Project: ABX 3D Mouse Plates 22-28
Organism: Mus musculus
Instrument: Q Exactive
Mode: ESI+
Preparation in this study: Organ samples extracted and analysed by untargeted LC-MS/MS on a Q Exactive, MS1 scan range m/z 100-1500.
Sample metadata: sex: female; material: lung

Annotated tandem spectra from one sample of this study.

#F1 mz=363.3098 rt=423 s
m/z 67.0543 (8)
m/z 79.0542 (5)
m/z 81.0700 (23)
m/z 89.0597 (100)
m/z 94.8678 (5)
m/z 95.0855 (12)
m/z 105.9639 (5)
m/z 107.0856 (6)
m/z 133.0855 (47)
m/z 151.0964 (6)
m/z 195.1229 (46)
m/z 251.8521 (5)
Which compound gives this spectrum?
C20H43O5+; most likely C20H42O5 as [M+H]+. No structure assigned. Class: Organooxygen compounds. Estimated probability 0.94.
Chance of each structure for C20H42O5 [M+H]+: 3,6,9,12-Tetraoxatetracosan-1-ol, CCCCCCCCCCCCOCCOCCOCCOCCO 0.30 | 2-[2-[2-(2-dodecan-2-yloxyethoxy)ethoxy]ethoxy]ethanol, CCCCCCCCCCC(C)OCCOCCOCCOCCO 0.08 | not listed 0.62
Peaks: 195.1229 = C8H19O5+ | 151.0964 = C6H15O4+ | 107.0856 = C8H11+ | 95.0855 = C7H11+ | 81.0700 = C6H9+ | 79.0542 = C6H7+ | 67.0543 = C5H7+

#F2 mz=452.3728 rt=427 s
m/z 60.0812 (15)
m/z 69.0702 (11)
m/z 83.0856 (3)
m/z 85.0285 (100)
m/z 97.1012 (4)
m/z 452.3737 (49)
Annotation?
Composition C27H50NO4+; not identified further. Class: Fatty Acyls. Estimated probability 1.00.
Peaks: 452.3737 = precursor | 85.0285 = C4H5O2+ | 69.0702 = C5H9+ | 60.0812 = C3H10N+

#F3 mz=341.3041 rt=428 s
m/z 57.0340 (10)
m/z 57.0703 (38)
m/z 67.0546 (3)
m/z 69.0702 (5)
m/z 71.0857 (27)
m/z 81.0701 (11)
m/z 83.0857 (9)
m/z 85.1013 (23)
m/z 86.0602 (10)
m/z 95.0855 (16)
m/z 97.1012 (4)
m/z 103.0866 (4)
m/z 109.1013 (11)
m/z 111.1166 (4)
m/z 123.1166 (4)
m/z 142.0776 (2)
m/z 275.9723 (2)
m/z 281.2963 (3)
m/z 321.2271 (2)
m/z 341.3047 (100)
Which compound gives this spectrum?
Composition C21H41O3+; not identified further. Class: Glycerolipids. Estimated probability 1.00.
Peaks: 341.3047 = precursor | 123.1166 = C9H15+ | 111.1166 = C8H15+ | 109.1013 = C8H13+ | 97.1012 = C7H13+ | 95.0855 = C7H11+ | 85.1013 = C6H13+ | 83.0857 = C6H11+ | 81.0701 = C6H9+ | 71.0857 = C5H11+ | 69.0702 = C5H9+ | 67.0546 = C5H7+ | 57.0703 = C4H9+ | 57.0340 = C3H5O+

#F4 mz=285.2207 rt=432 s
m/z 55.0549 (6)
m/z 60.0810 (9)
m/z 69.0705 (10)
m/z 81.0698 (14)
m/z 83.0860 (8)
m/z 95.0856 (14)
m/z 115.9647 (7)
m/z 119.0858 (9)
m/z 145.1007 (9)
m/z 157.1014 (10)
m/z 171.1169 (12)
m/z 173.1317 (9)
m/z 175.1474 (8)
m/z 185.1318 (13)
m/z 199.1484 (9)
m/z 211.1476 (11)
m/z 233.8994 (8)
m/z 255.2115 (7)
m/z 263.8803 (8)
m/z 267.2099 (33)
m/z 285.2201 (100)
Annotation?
Composition C20H29O+; not identified further. Estimated probability 1.00.
Peaks: 285.2201 = precursor | 267.2099 = C20H27+ | 255.2115 = C19H27+ | 211.1476 = C16H19+ | 199.1484 = C15H19+ | 185.1318 = C14H17+ | 175.1474 = C13H19+ | 173.1317 = C13H17+ | 171.1169 = C13H15+ | 157.1014 = C12H13+ | 145.1007 = C11H13+ | 119.0858 = C9H11+ | 95.0856 = C7H11+ | 83.0860 = C6H11+ | 81.0698 = C6H9+ | 69.0705 = C5H9+ | 55.0549 = C4H7+

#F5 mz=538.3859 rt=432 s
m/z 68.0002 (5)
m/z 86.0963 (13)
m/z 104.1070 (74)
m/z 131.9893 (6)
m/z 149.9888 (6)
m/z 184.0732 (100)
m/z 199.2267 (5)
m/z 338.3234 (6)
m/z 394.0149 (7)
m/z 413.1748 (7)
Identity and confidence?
Fragments are those of a lysophosphatidylcholine. Mass fits LPC 19:0, C27H56NO7P, as [M+H]+.
Peaks: 184.0732 = C5H15NO4P+ | 104.1070 = C5H14NO+ | 86.0963 = C5H12N+

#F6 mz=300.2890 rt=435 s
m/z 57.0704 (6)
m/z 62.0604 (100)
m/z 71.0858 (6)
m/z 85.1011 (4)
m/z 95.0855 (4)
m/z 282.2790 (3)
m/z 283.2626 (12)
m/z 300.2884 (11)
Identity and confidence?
Neutral formula C18H37NO2 ([M+H]+); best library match Palmitoylethanolamide, SMILES CCCCCCCCCCCCCCCC(=O)NCCO. In shorthand, NAE 16:0. The spectrum does not place double bonds or branches. Class: Organic acids and derivatives / Carboximidic acids and derivatives.
Peaks: 300.2884 = precursor | 283.2626 = C18H35O2+ | 282.2790 = C18H36NO+ | 95.0855 = C7H11+ | 85.1011 = C6H13+ | 71.0858 = C5H11+ | 62.0604 = C2H8NO+ | 57.0704 = C4H9+

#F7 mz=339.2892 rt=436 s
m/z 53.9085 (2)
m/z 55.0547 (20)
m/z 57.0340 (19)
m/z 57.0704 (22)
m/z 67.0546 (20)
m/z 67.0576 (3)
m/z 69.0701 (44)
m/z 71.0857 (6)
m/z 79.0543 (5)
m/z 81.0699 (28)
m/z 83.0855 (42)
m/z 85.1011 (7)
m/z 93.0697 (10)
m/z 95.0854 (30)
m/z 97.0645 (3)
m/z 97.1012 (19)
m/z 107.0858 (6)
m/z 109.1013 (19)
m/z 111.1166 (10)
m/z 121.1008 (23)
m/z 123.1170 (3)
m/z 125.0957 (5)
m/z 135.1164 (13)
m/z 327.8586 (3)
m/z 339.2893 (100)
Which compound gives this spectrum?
C21H39O3+; most likely C21H40O4 as [M+H-H2O]+. No structure assigned. Class: Glycerolipids. Estimated probability 0.98.
Peaks: 339.2893 = precursor | 135.1164 = C10H15+ | 125.0957 = C8H13O+ | 123.1170 = C9H15+ | 121.1008 = C9H13+ | 111.1166 = C8H15+ | 109.1013 = C8H13+ | 107.0858 = C8H11+ | 97.1012 = C7H13+ | 97.0645 = C6H9O+ | 95.0854 = C7H11+ | 93.0697 = C7H9+ | 85.1011 = C6H13+ | 83.0855 = C6H11+ | 81.0699 = C6H9+ | 79.0543 = C6H7+ | 71.0857 = C5H11+ | 69.0701 = C5H9+ | 67.0546 = C5H7+ | 57.0704 = C4H9+ | 57.0340 = C3H5O+ | 55.0547 = C4H7+

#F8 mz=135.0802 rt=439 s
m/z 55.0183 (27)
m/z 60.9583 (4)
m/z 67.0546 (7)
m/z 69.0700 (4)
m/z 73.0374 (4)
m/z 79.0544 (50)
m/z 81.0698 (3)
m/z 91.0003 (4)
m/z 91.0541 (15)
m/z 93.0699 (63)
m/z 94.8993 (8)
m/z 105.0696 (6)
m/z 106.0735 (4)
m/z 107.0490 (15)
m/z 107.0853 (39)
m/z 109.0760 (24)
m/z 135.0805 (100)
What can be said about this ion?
Composition C9H11O+; not identified further. Estimated probability 1.00.
Chance of each structure for C9H12O2 [M+H-H2O]+: 3a-hydroxy-5,6,7,7a-tetrahydro-4H-inden-1-one, O=C1C=CC2(O)CCCCC12 0.05 | 7-hydroxy-3a,4,5,6,7,7a-hexahydroinden-1-one, O=C1C=CC2CCCC(O)C12 0.03 | 3-(cyclohexen-1-yl)prop-2-enoic acid, O=C(O)C=CC1=CCCCC1 0.03 | not listed 0.89
Peaks: 135.0805 = precursor | 107.0853 = C8H11+ | 107.0490 = C7H7O+ | 105.0696 = C8H9+ | 93.0699 = C7H9+ | 91.0541 = C7H7+ | 81.0698 = C6H9+ | 79.0544 = C6H7+ | 69.0700 = C5H9+ | 67.0546 = C5H7+ | 55.0183 = C3H3O+
